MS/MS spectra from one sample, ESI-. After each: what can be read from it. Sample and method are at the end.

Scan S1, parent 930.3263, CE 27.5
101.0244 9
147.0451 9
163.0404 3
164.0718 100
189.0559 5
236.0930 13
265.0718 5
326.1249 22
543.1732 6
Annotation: Unknown.

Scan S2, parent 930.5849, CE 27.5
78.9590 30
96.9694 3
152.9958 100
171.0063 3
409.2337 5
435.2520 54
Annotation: Unassigned.

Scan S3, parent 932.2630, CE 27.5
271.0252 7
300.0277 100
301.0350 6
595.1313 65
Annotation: Unassigned.

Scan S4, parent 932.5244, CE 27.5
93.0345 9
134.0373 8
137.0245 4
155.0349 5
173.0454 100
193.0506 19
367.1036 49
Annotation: No annotation.

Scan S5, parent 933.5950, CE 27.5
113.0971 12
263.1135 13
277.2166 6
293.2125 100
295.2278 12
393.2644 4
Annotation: Unassigned.

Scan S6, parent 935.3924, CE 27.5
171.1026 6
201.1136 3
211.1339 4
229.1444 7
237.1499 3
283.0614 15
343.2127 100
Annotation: Not annotated.

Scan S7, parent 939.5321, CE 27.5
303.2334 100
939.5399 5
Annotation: No annotation.

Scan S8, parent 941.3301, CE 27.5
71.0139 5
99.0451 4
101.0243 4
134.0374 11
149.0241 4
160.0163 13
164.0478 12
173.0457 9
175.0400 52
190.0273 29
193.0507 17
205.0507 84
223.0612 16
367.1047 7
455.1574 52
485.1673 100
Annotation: Unassigned.

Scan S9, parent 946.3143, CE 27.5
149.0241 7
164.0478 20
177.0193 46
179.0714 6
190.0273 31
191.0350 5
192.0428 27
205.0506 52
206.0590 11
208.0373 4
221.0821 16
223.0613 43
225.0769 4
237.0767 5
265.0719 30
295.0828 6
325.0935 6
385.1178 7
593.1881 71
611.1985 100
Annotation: No confident match or formula.

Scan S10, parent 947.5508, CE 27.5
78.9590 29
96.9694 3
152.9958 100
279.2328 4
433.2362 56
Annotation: Not annotated.

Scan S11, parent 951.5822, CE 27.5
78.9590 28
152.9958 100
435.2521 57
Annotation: Not annotated.

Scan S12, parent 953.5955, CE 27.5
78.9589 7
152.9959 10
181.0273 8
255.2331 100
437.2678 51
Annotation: No annotation.

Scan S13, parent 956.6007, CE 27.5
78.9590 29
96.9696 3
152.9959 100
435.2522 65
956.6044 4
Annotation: No annotation.

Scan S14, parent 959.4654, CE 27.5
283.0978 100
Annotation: No annotation.

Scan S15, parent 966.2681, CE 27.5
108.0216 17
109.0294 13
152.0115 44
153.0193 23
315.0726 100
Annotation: Unassigned.

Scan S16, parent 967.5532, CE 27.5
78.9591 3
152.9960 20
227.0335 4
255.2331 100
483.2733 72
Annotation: The ion is C44H89O18P2-.
Peak formulas, by exact mass: 152.9960: C3H6O5P-; 255.2331: C16H31O2-; 483.2733: C22H44O9P-

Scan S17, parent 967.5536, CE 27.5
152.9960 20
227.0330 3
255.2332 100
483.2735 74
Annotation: The ion is C44H89O18P2-.
Peak formulas, by exact mass: 152.9960: C3H6O5P-; 255.2332: C16H31O2-; 483.2735: C22H44O9P-

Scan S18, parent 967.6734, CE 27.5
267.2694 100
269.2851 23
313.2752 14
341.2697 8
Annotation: No annotation.

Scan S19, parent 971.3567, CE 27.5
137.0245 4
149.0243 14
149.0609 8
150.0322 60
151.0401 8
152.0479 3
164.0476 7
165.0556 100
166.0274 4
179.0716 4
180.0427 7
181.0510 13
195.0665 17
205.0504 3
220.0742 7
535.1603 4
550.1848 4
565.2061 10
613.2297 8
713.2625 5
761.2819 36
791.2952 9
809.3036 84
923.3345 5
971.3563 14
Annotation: C48H59O21-; most likely C48H60O21 as [M-H]-. No structure assigned.
Peak formulas, by exact mass: 149.0243: C8H5O3-; 149.0609: C9H9O2-; 150.0322: C8H6O3-•; 151.0401: C8H7O3-; 165.0556: C9H9O3-; 181.0510: C9H9O4-; 195.0665: C10H11O4-; 565.2061: C31H33O10-; 613.2297: C32H37O12-; 713.2625: C40H41O12-; 761.2819: C41H45O14-; 791.2952: C42H47O15-; 809.3036: C42H49O16-; 923.3345: C47H55O19- (loss of CH4O2); 971.3563: C48H59O21- (precursor)

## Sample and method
Study organism: Coptis chinensis
Instrument: Q Exactive
Study: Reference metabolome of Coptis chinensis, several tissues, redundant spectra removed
